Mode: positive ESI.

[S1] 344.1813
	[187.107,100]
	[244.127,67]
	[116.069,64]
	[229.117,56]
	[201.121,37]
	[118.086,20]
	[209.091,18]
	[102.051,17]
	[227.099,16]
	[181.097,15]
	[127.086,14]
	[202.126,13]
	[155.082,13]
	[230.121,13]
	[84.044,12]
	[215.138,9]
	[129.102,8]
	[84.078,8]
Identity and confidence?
C15H26N3O6+; most likely C15H25N3O6 as [M+H]+. No structure assigned. RT 0.6 min.
Peak assignments: 244.127 = C10H18N3O4+; 229.117 = C10H17N2O4+; 215.138 = C10H19N2O3+; 209.091 = C10H13N2O3+; 187.107 = C8H15N2O3+; 181.097 = C9H13N2O2+; 155.082 = C7H11N2O2+; 129.102 = C6H13N2O+; 127.086 = C6H11N2O+; 118.086 = C5H12NO2+; 116.069 = C5H10NO2+; 84.044 = C4H6NO+

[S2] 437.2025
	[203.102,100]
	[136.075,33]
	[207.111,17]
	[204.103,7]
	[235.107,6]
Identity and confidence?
C20H29N4O7+; most likely C20H28N4O7 as [M+H]+. No structure assigned. Likely class: Polypeptides. RT 0.6 min.
Peak assignments: 235.107 = C12H15N2O3+; 207.111 = C11H15N2O2+; 203.102 = C8H15N2O4+; 136.075 = C8H10NO+
Structure candidates for C20H28N4O7 [M+H]+, most likely first: CC(N)C(=O)NC(Cc1ccc(O)cc1)C(=O)N1CCCC1C(=O)NC(CO)C(=O)O (in silico), p=21%; not listed, p=79%

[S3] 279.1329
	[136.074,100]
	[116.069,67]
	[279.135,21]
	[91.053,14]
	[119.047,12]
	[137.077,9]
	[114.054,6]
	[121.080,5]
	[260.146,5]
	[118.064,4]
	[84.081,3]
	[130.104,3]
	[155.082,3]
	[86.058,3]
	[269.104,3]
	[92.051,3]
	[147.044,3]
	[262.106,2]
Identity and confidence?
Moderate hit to tyrosyl-proline, NC(Cc1ccc(O)cc1)C(=O)N1CCCC1C(=O)O; C14H18N2O4 as [M+H]+. The formula is firmer than the structure. Belongs to Carboxylic acids and derivatives. RT 0.6 min.
Peak assignments: 279.135 = precursor; 262.106 = C14H16NO4+; 147.044 = C9H7O2+; 136.074 = C8H10NO+; 116.069 = C5H10NO2+; 114.054 = C5H8NO2+; 91.053 = C7H7+; 84.081 = C5H10N+

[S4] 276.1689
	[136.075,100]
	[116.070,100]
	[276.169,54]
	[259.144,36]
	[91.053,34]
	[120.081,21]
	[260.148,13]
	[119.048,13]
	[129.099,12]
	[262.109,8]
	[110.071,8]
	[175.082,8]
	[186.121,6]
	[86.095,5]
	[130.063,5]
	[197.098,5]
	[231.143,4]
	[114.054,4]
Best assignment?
The ion is C15H22N3O2+. Likely class: Carboxylic acids and derivatives. RT 0.7 min.
Peak assignments: 276.169 = precursor; 259.144 = C15H19N2O2+; 136.075 = C8H10NO+; 120.081 = C8H10N+; 119.048 = C6H5N3+•; 116.070 = C5H10NO2+; 114.054 = C5H8NO2+; 110.071 = C5H8N3+; 91.053 = C7H7+; 86.095 = C5H12N+
Structure candidates for C15H21N3O2 [M+H]+, most likely first: 3-(4-aminobutyl)-6-benzylpiperazine-2,5-dione, NCCCCC1NC(=O)C(Cc2ccccc2)NC1=O, p=22%; CC(C)C1(C)N=C(C(N)Cc2ccc(O)cc2)NC1=O, p=6%; not listed, p=72%

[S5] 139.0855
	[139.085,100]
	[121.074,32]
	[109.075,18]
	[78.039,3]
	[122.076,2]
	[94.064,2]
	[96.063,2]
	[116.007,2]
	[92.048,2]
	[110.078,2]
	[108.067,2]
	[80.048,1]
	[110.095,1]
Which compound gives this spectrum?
C7H11N2O+; most likely C7H10N2O as [M+H]+. No structure assigned. RT 0.8 min.
Peak assignments: 139.085 = precursor; 121.074 = C7H9N2+; 109.075 = C6H9N2+; 94.064 = C6H8N+
Structure candidates for C7H10N2O [M+H]+, most likely first: 2-(3-methylpyrazin-2-yl)ethanol, Cc1nccnc1CCO, p=30%; 2-(6-methylpyrazin-2-yl)ethanol, Cc1cncc(CCO)n1, p=21%; 2-(5-methylpyrazin-2-yl)ethanol, Cc1cnc(CCO)cn1, p=5%; 3-(2-methyl-1H-imidazol-5-yl)prop-2-en-1-ol, Cc1ncc(C=CCO)[nH]1, p=3%; not listed, p=41%

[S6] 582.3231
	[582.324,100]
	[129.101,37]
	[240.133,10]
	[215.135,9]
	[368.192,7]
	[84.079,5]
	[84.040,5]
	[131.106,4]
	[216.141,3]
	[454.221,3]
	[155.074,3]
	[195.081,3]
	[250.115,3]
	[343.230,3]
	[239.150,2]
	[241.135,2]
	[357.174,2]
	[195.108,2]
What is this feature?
C26H44N7O8+; most likely C26H43N7O8 as [M+H]+. No structure assigned. Likely class: Polypeptides. RT 0.8 min.
Peak assignments: 582.324 = precursor; 368.192 = C16H26N5O5+; 343.230 = C11H31N6O6+; 240.133 = C11H18N3O3+; 195.108 = C5H15N4O4+; 195.081 = C14H11O+; 129.101 = C6H13N2O+; 84.079 = C5H10N+

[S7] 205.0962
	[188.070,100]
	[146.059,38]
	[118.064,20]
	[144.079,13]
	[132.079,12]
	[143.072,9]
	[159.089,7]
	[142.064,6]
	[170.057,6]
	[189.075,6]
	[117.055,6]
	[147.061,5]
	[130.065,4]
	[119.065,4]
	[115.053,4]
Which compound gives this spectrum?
Putatively Tryptophan (C11H12N2O2, [M+H]+): NC(Cc1c[nH]c2ccccc12)C(=O)O The isomer O=C(O)CNCc1c[nH]c2ccccc12 fits about as well. (Organoheterocyclic compounds > Indoles and derivatives). RT 0.8 min.
Peak assignments: 188.070 = C11H10NO2+; 146.059 = C9H8NO+; 144.079 = C10H10N+; 142.064 = C10H8N+; 130.065 = C9H8N+; 118.064 = C8H8N+; 115.053 = C9H7+

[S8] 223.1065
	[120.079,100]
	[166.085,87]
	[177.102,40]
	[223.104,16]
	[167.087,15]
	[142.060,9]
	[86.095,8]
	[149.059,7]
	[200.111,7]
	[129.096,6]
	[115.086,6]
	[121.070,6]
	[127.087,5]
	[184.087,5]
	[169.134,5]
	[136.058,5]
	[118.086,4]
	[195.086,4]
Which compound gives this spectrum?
[M+H]+ of C11H14N2O3. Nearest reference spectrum Glycyl-L-phenylalanine, O=C(O)C(Cc1ccccc1)NC(=O)CN; the fit is partial, so an isomer is as likely. Class: Organic acids and derivatives > Carboxylic acids and derivatives. RT 0.8 min.
Peak assignments: 177.102 = C10H13N2O+; 166.085 = C9H12NO2+; 149.059 = C9H9O2+; 120.079 = C8H10N+

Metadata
Species named by the depositors: Homo sapiens
Instrument: maXis
Preparation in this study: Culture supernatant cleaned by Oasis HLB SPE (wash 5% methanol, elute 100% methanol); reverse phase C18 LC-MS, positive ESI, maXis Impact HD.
Run details: method: C18 reverse phase, positive ESI, maXis Impact HD; medium: brain heart infusion broth; setting: anaerobic; extract: SPE, 100% methanol elution; material: culture supernatant
Title: HMP cultures full set
Repository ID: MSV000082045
